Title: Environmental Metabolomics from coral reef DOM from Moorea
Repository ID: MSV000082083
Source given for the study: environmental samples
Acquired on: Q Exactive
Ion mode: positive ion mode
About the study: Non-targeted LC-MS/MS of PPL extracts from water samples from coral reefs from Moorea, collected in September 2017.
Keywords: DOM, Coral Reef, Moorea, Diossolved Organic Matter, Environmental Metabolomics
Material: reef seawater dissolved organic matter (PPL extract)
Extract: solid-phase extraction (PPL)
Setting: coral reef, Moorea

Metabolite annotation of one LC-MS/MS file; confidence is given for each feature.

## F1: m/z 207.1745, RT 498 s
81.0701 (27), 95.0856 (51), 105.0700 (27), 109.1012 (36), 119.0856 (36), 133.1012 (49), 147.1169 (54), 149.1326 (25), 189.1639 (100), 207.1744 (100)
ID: The ion is C14H23O+.
Peak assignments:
  81.0701 C6H9+
  95.0856 C7H11+
  105.0700 C8H9+
  109.1012 C8H13+ loss of C6H10O
  119.0856 C9H11+ loss of C5H12O
  133.1012 C10H13+ loss of C4H10O
  147.1169 C11H15+ loss of C3H8O
  149.1326 C11H17+ loss of C3H6O
  189.1639 C14H21+ loss of H2O
  207.1744 C14H23O+ precursor

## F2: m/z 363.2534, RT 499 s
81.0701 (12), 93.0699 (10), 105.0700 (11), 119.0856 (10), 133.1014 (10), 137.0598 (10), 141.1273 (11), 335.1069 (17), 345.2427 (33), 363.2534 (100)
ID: The ion is C22H35O4+.
Peak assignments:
  81.0701 C6H9+
  93.0699 C7H9+
  105.0700 C8H9+
  119.0856 C9H11+
  133.1014 C10H13+
  137.0598 C8H9O2+
  141.1273 C9H17O+
  345.2427 C22H33O3+ loss of H2O
  363.2534 C22H35O4+ precursor

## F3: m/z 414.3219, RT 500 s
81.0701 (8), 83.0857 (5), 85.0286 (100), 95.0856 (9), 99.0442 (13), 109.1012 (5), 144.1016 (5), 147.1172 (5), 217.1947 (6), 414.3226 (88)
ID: CAR 16:1;O, C23H43NO5, [M+H]+; acylcarnitine by its class-specific fragments. The places of the oxygens and of any double bond are not determined.
Peak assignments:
  81.0701 C6H9+
  83.0857 C6H11+
  85.0286 C4H5O2+
  95.0856 C7H11+
  99.0442 C5H7O2+
  109.1012 C8H13+
  144.1016 C7H14NO2+
  147.1172 C11H15+
  217.1947 C16H25+
  414.3226 C23H44NO5+ precursor

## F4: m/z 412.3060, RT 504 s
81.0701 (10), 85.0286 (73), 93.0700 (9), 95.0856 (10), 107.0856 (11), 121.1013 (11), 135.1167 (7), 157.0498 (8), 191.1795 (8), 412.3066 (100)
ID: acylcarnitine; CAR 16:2;O; C23H41NO5; [M+H]+.
Peak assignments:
  81.0701 C6H9+
  85.0286 C4H5O2+
  93.0700 C7H9+
  95.0856 C7H11+
  107.0856 C8H11+
  121.1013 C9H13+
  135.1167 C10H15+
  157.0498 C7H9O4+
  191.1795 C14H23+
  412.3066 C23H42NO5+ precursor

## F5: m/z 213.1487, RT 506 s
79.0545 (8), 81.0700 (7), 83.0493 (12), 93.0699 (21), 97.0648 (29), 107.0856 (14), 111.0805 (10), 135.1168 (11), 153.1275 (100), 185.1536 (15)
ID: The ion is C12H21O3+.
Peak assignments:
  79.0545 C6H7+
  81.0700 C6H9+
  83.0493 C5H7O+
  93.0699 C7H9+
  97.0648 C6H9O+
  107.0856 C8H11+
  111.0805 C7H11O+
  135.1168 C10H15+ loss of C2H6O3
  153.1275 C10H17O+ loss of C2H4O2
  185.1536 C11H21O2+ loss of CO

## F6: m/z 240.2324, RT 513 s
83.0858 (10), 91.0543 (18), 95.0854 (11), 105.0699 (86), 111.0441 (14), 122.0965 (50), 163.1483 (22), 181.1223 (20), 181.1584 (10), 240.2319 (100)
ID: The ion is C15H30NO+.
Peak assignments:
  83.0858 C6H11+
  91.0543 C7H7+
  95.0854 C7H11+
  105.0699 C8H9+
  122.0965 C8H12N+
  163.1483 C12H19+ loss of C3H11NO
  181.1584 C12H21O+ loss of C3H9N
  240.2319 C15H30NO+ precursor

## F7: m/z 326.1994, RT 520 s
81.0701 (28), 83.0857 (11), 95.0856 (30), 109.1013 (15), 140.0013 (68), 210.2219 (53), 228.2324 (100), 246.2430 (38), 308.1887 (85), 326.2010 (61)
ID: C14H32NO5S+; most likely C14H31NO5S as [M+H]+. No structure assigned.
Structure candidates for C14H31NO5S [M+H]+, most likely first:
  CCCCCCCCCCCC(O)C(N)COS(=O)(=O)O (in silico), p=14%
  none of these, p=86%
Peak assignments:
  81.0701 C6H9+
  83.0857 C6H11+
  95.0856 C7H11+
  109.1013 C8H13+
  140.0013 C2H6NO4S+
  228.2324 C14H30NO+ loss of H2O4S
  246.2430 C14H32NO2+ loss of SO3
  308.1887 C14H30NO4S+ loss of H2O
  326.2010 C14H32NO5S+ precursor

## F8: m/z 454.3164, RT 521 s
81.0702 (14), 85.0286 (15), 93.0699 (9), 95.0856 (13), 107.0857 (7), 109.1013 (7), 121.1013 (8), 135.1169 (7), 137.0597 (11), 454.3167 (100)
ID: Level 3: CAR 18:3;O2 | C25H43NO6 | [M+H]+.
Peak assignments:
  81.0702 C6H9+
  85.0286 C4H5O2+
  93.0699 C7H9+
  95.0856 C7H11+
  107.0857 C8H11+
  109.1013 C8H13+
  121.1013 C9H13+
  135.1169 C10H15+
  137.0597 C8H9O2+
  454.3167 C25H44NO6+ precursor

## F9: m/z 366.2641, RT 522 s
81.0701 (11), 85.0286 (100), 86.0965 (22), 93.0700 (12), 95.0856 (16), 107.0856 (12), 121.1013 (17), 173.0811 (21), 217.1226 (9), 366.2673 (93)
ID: Unknown.

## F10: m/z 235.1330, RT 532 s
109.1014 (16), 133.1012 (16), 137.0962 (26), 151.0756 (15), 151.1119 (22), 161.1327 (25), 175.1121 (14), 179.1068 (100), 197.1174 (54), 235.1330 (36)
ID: The ion is C14H19O3+.
Peak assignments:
  109.1014 C8H13+
  133.1012 C10H13+
  137.0962 C9H13O+ loss of C5H6O2
  151.0756 C9H11O2+ loss of C5H8O
  151.1119 C10H15O+ loss of C4H4O2
  161.1327 C12H17+ loss of C2H2O3
  175.1121 C12H15O+ loss of C2H4O2
  179.1068 C11H15O2+ loss of C3H4O
  197.1174 C11H17O3+ loss of C3H2
  235.1330 C14H19O3+ precursor

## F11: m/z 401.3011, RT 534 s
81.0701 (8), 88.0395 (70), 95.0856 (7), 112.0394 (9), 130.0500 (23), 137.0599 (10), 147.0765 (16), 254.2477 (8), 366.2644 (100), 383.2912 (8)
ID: C21H41N2O5+; most likely C21H40N2O5 as [M+H]+. No structure assigned. Class: Carboxylic acids and derivatives.
Peak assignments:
  81.0701 C6H9+
  88.0395 C3H6NO2+
  95.0856 C7H11+
  112.0394 C5H6NO2+
  130.0500 C5H8NO3+
  137.0599 C8H9O2+
  147.0765 C5H11N2O3+
  254.2477 C16H32NO+
  366.2644 C21H36NO4+ loss of H2O + NH3
  383.2912 C21H39N2O4+ loss of H2O

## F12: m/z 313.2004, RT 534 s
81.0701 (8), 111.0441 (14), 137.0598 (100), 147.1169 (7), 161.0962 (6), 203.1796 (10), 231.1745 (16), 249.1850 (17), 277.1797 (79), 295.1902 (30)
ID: The ion is C17H29O5+.
Peak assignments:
  81.0701 C6H9+
  111.0441 C6H7O2+
  137.0598 C8H9O2+
  147.1169 C11H15+
  161.0962 C11H13O+
  203.1796 C15H23+
  231.1745 C16H23O+ loss of CH6O4
  249.1850 C16H25O2+ loss of CH2O2 + H2O
  277.1797 C17H25O3+ loss of 2 H2O
  295.1902 C17H27O4+ loss of H2O

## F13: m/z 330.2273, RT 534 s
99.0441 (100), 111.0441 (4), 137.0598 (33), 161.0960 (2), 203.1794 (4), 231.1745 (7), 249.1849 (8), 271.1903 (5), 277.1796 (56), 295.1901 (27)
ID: C17H32NO5+; most likely C17H28O5 as [M+NH4]+. No structure assigned.
Structure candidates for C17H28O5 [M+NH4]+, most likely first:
  11-(2-hydroxy-3,4-dimethyl-5-oxofuran-2-yl)undecanoic acid, CC1=C(C)C(O)(CCCCCCCCCCC(=O)O)OC1=O, p=41%
  O=C(O)CCCCCCCCCCCCC1=CC(=O)OC1O (in silico), p=3%
  none of these, p=56%
Peak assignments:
  99.0441 C5H7O2+
  111.0441 C6H7O2+
  137.0598 C8H9O2+
  203.1794 C15H23+
  231.1745 C16H23O+ loss of CH9NO4
  249.1849 C16H25O2+ loss of CH7NO3
  271.1903 C15H27O4+ loss of C2H5NO
  277.1796 C17H25O3+ loss of 2 H2O + NH3
  295.1901 C17H27O4+ loss of H2O + NH3

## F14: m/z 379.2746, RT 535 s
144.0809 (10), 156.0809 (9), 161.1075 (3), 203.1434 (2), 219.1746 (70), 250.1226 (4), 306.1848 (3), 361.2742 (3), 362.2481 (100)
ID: C25H35N2O+; most likely C25H34N2O as [M+H]+. No structure assigned.
Peak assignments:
  144.0809 C10H10N+
  156.0809 C11H10N+
  219.1746 C15H23O+
  362.2481 C25H32NO+ loss of NH3

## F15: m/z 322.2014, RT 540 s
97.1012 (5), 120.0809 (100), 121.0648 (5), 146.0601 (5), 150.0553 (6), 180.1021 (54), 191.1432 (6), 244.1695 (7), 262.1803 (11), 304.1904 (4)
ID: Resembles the [M+H]+ spectrum of 3-hydroxypentanoyl phenylalanine (CCC(O)CC(=O)NC(Cc1ccccc1)C(=O)O, m/z 266.1387); the precursor differs by +C4H8. 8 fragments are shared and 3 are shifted. So [M+H]+ of C18H27NO4. The link is tentative.
Peak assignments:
  120.0809 C8H10N+
  121.0648 C8H9O+
  146.0601 C9H8NO+
  180.1021 C10H14NO2+
  244.1695 C16H22NO+ loss of C2H6O3
  262.1803 C16H24NO2+ loss of C2H4O2

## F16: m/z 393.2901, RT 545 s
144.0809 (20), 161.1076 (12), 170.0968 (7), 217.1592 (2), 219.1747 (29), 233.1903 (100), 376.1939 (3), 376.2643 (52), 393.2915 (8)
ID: C26H37N2O+; most likely C26H36N2O as [M+H]+. No structure assigned. Class: Indoles and derivatives.
Peak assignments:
  144.0809 C10H10N+
  161.1076 C10H13N2+
  170.0968 C12H12N+
  219.1747 C15H23O+
  233.1903 C16H25O+
  376.2643 C26H34NO+ loss of NH3
  393.2915 C26H37N2O+ precursor

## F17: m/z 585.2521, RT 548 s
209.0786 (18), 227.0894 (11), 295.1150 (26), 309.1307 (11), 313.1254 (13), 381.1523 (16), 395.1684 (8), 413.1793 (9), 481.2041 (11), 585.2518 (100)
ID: C26H42NaO13+; most likely C26H42O13 as [M+Na]+. No structure assigned.
Peak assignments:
  209.0786 C9H14NaO4+
  227.0894 C9H16NaO5+
  295.1150 C13H20NaO6+
  309.1307 C14H22NaO6+
  313.1254 C13H22NaO7+
  381.1523 C17H26NaO8+
  395.1684 C18H28NaO8+
  481.2041 C22H34NaO10+
  585.2518 C26H42NaO13+ precursor

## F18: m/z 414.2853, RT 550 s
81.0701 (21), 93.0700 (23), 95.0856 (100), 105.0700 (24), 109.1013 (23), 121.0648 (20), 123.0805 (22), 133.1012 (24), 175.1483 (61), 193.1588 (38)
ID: The ion is C22H40NO6+.
Peak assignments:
  81.0701 C6H9+
  93.0700 C7H9+
  95.0856 C7H11+
  105.0700 C8H9+
  109.1013 C8H13+
  121.0648 C8H9O+
  123.0805 C8H11O+
  133.1012 C10H13+
  175.1483 C13H19+
  193.1588 C13H21O+

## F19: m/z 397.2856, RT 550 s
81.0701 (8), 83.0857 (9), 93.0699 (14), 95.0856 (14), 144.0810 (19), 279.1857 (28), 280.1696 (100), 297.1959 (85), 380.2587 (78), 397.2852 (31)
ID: The ion is C25H37N2O2+.
Peak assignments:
  81.0701 C6H9+
  83.0857 C6H11+
  93.0699 C7H9+
  95.0856 C7H11+
  144.0810 C10H10N+
  279.1857 C19H23N2+
  280.1696 C19H22NO+
  297.1959 C19H25N2O+
  380.2587 C25H34NO2+ loss of NH3
  397.2852 C25H37N2O2+ precursor

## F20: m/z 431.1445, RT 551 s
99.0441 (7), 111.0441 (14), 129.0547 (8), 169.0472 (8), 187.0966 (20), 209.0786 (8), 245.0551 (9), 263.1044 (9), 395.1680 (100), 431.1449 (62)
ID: C18H29ClNaO8+; most likely C18H29ClO8 as [M+Na]+. No structure assigned.
Peak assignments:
  99.0441 C5H7O2+
  111.0441 C6H7O2+
  129.0547 C6H9O3+
  169.0472 C6H10NaO4+
  187.0966 C9H15O4+
  209.0786 C9H14NaO4+
  245.0551 C9H15ClNaO4+
  395.1680 C18H28NaO8+ loss of HCl
  431.1449 C18H29ClNaO8+ precursor

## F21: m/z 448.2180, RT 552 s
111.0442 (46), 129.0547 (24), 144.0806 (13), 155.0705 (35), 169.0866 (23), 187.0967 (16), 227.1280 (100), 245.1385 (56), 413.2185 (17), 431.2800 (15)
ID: C20H34NO10+; most likely C20H30O10 as [M+NH4]+. No structure assigned. This ion alone may not settle the call.
Peak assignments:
  111.0442 C6H7O2+
  129.0547 C6H9O3+
  155.0705 C8H11O3+
  169.0866 C9H13O3+
  187.0967 C9H15O4+
  227.1280 C12H19O4+
  245.1385 C12H21O5+

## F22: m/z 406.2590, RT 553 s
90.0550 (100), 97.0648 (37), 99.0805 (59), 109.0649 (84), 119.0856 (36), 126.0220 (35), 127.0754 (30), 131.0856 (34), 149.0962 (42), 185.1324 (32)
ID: No confident match or formula.

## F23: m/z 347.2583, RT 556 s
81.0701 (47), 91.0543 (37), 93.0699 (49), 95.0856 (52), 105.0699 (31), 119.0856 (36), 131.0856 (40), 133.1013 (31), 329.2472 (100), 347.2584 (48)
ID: The ion is C22H35O3+.
Peak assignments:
  81.0701 C6H9+
  91.0543 C7H7+
  93.0699 C7H9+
  95.0856 C7H11+
  105.0699 C8H9+
  119.0856 C9H11+
  131.0856 C10H11+
  133.1013 C10H13+
  329.2472 C22H33O2+ loss of H2O
  347.2584 C22H35O3+ precursor

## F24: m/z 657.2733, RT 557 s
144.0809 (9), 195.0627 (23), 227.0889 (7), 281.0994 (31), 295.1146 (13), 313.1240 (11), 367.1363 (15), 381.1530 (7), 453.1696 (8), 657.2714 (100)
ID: C29H46NaO15+; most likely C29H46O15 as [M+Na]+. No structure assigned. Class: Carboxylic acids and derivatives.
Peak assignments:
  195.0627 C8H12NaO4+
  227.0889 C9H16NaO5+
  281.0994 C12H18NaO6+
  295.1146 C13H20NaO6+
  313.1240 C22H17O2+
  367.1363 C16H24NaO8+
  657.2714 C29H46NaO15+ precursor

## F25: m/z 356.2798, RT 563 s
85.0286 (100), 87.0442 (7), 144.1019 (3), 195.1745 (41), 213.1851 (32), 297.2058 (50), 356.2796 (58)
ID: [M+H]+ of CAR 13:1, C20H37NO4 (rule-based lipid annotation).
Peak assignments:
  85.0286 C4H5O2+
  87.0442 C4H7O2+
  195.1745 C13H23O+
  213.1851 C13H25O2+
  297.2058 C17H29O4+ loss of C3H9N
  356.2796 C20H38NO4+ precursor

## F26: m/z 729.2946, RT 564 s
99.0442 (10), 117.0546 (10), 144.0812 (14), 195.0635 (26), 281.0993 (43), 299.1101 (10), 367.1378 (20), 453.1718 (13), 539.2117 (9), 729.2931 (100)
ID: C32H50NaO17+; most likely C32H50O17 as [M+Na]+. No structure assigned. Class: Carboxylic acids and derivatives.
Structure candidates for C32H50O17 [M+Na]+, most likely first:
  CC(O)CC(=O)OC(C)CC(=O)OC(C)CC(=O)OC(C)CC(=O)OC(C)CC(=O)OC(C)CC(=O)OC(C)CC(=O)OC(C)CC(=O)O (in silico), p=21%
  none of these, p=79%
Peak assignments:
  99.0442 C5H7O2+
  117.0546 C5H9O3+
  195.0635 C8H12NaO4+
  281.0993 C12H18NaO6+
  299.1101 C12H20NaO7+
  453.1718 C20H30NaO10+
  729.2931 C32H50NaO17+ precursor

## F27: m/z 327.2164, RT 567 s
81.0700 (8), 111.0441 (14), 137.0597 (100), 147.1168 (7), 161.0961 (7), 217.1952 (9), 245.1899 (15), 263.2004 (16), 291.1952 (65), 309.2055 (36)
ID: Ion formula probably C18H31O5+.
Peak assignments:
  81.0700 C6H9+
  111.0441 C6H7O2+
  137.0597 C8H9O2+
  147.1168 C11H15+
  161.0961 C11H13O+
  217.1952 C16H25+
  245.1899 C17H25O+ loss of CH6O4
  263.2004 C17H27O2+ loss of CH2O2 + H2O
  291.1952 C18H27O3+ loss of 2 H2O
  309.2055 C18H29O4+ loss of H2O

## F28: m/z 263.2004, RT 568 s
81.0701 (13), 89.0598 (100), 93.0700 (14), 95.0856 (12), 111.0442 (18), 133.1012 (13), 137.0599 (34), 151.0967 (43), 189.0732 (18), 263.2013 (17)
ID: The ion is C17H27O2+.
Peak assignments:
  81.0701 C6H9+
  93.0700 C7H9+
  95.0856 C7H11+
  111.0442 C6H7O2+
  133.1012 C10H13+
  137.0599 C8H9O2+
  263.2013 C17H27O2+ precursor

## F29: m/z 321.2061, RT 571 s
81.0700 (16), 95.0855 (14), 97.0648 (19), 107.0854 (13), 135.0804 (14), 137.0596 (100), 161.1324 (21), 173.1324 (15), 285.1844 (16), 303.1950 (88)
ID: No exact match. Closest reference: FA 18:2;O3 ([M+H-2H2O]+ 293.2111), shifted by +27.9949 (+CO). 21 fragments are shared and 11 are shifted. That gives C19H29O4+. The formula is firmer than the structure.
Peak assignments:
  81.0700 C6H9+
  95.0855 C7H11+
  97.0648 C6H9O+
  107.0854 C8H11+
  135.0804 C9H11O+
  137.0596 C8H9O2+
  161.1324 C12H17+
  173.1324 C13H17+
  285.1844 C19H25O2+ loss of 2 H2O
  303.1950 C19H27O3+ loss of H2O

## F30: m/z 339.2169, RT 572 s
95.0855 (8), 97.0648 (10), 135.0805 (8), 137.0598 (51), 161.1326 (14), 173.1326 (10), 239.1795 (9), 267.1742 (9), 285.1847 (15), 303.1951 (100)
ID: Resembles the [M+H-H2O]+ spectrum of FA 18:2;O3 (m/z 311.2217); the precursor differs by +CO. (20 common, 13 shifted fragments) That gives C19H31O5+. The link is tentative.
Peak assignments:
  95.0855 C7H11+
  97.0648 C6H9O+
  135.0805 C9H11O+
  137.0598 C8H9O2+
  161.1326 C12H17+
  173.1326 C13H17+
  239.1795 C18H23+
  267.1742 C19H23O+ loss of H8O4
  285.1847 C19H25O2+ loss of 3 H2O
  303.1951 C19H27O3+ loss of 2 H2O

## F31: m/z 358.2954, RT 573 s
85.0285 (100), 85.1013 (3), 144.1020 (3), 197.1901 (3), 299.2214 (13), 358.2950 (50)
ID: acylcarnitine; CAR 13:0; C20H39NO4; [M+H]+.
Peak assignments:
  85.0285 C4H5O2+
  299.2214 C17H31O4+ loss of C3H9N
  358.2950 C20H40NO4+ precursor

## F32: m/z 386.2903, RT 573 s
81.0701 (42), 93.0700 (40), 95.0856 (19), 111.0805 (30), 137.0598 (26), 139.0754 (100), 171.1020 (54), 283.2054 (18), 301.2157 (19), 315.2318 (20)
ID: C21H40NO5+; most likely C21H36O5 as [M+NH4]+. No structure assigned. Class: Fatty Acyls.
Peak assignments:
  81.0701 C6H9+
  93.0700 C7H9+
  95.0856 C7H11+
  111.0805 C7H11O+
  137.0598 C8H9O2+
  139.0754 C8H11O2+
  171.1020 C9H15O3+
  283.2054 C20H27O+
  301.2157 C20H29O2+ loss of CH11NO3
  315.2318 C21H31O2+ loss of H9NO3

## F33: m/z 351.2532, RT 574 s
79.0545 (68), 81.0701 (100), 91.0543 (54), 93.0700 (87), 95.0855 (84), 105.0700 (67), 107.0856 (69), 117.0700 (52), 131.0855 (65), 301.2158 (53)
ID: C21H35O4+; most likely C21H34O4 as [M+H]+. No structure assigned.
Peak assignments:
  79.0545 C6H7+
  81.0701 C6H9+
  91.0543 C7H7+
  93.0700 C7H9+
  95.0855 C7H11+
  105.0700 C8H9+
  107.0856 C8H11+
  117.0700 C9H9+
  131.0855 C10H11+
  301.2158 C20H29O2+ loss of CH6O2

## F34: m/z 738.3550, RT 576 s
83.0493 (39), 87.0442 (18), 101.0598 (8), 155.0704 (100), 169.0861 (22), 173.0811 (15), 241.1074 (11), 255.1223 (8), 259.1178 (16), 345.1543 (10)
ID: C33H56NO17+; most likely C33H52O17 as [M+NH4]+. No structure assigned. Class: Carboxylic acids and derivatives.
Peak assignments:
  83.0493 C5H7O+
  87.0442 C4H7O2+
  101.0598 C5H9O2+
  155.0704 C8H11O3+
  169.0861 C9H13O3+
  173.0811 C8H13O4+
  241.1074 C12H17O5+
  255.1223 C13H19O5+
  259.1178 C12H19O6+
  345.1543 C16H25O8+

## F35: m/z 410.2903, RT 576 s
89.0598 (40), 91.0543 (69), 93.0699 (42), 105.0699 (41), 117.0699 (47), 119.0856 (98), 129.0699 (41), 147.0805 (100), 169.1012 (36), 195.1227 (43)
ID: The ion is C23H40NO5+.
Peak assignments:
  91.0543 C7H7+
  93.0699 C7H9+
  105.0699 C8H9+
  117.0699 C9H9+
  119.0856 C9H11+
  129.0699 C10H9+
  147.0805 C10H11O+
  169.1012 C13H13+
  195.1227 C8H19O5+

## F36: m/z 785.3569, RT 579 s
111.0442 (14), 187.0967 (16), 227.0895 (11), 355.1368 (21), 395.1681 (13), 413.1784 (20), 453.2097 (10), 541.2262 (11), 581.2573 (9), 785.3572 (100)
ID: C36H58NaO17+; most likely C36H58O17 as [M+Na]+. No structure assigned.
Peak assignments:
  111.0442 C6H7O2+
  187.0967 C9H15O4+
  227.0895 C9H16NaO5+
  355.1368 C15H24NaO8+
  395.1681 C18H28NaO8+
  413.1784 C18H30NaO9+
  453.2097 C21H34NaO9+
  785.3572 C36H58NaO17+ precursor

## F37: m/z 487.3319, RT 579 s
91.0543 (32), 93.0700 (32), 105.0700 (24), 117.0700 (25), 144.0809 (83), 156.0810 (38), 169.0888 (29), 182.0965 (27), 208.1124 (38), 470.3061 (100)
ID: Ion formula probably C32H43N2O2+.
Peak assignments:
  91.0543 C7H7+
  93.0700 C7H9+
  105.0700 C8H9+
  117.0700 C9H9+
  144.0809 C10H10N+
  156.0810 C11H10N+
  169.0888 C12H11N+•
  182.0965 C13H12N+
  208.1124 C15H14N+
  470.3061 C32H40NO2+ loss of NH3

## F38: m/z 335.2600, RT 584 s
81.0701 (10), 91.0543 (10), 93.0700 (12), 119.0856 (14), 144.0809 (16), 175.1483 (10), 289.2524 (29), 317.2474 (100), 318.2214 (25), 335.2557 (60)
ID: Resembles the [M+H-2H2O]+ spectrum of FA 18:2;O3 (m/z 293.2111); the precursor differs by +C3H6. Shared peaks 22, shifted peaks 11. Ion formula C21H35O3+. The formula is firmer than the structure.
Peak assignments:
  81.0701 C6H9+
  91.0543 C7H7+
  93.0700 C7H9+
  119.0856 C9H11+
  175.1483 C13H19+
  289.2524 C20H33O+ loss of CH2O2
  317.2474 C21H33O2+ loss of H2O
  335.2557 C21H35O3+ precursor
